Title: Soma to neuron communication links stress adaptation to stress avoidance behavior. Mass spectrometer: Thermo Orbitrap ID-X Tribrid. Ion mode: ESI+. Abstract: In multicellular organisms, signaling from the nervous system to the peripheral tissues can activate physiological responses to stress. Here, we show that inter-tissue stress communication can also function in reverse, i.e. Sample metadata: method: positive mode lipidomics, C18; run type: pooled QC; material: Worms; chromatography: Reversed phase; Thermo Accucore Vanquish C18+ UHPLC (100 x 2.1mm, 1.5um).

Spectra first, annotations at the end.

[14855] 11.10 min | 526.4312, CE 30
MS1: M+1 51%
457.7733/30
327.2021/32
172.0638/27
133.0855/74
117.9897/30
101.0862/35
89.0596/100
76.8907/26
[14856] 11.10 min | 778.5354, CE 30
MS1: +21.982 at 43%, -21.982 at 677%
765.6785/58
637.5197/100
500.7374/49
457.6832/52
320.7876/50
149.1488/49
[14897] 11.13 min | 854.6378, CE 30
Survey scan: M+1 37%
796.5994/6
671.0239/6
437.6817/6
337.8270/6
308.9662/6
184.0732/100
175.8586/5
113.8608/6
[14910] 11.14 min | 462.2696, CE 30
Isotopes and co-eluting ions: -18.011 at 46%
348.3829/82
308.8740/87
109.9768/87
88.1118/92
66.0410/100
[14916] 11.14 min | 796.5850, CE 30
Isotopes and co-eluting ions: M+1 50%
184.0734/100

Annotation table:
14855 (526.4312): Ion C27H60NO8+, likely [M+NH4]+ of C27H56O8; structure open. Likely class: Organooxygen compounds.
Ranked candidates for C27H56O8 [M+NH4]+: 30% CCCCCCCCCCCCCOCCOCCOCCOCCOCCOCCOCCO; 7% CC(C)CCCCCCCCCCOCCOCCOCCOCCOCCOCCOCCO; 4% CCCCCCCCCCCC(C)OCCOCCOCCOCCOCCOCCOCCO (in silico); 59% other
14856 (778.5354): phosphatidylethanolamine; PE 39:6; C44H76NO8P; [M+H]+.
Peak assignments: 637.5197 C42H69O4+ (C2H8NO4P lost)
14897 (854.6378): No annotation.
14910 (462.2696): No confident match or formula.
14916 (796.5850): Ion formula probably C45H83NO8P+.
Peak assignments: 184.0734 C5H15NO4P+
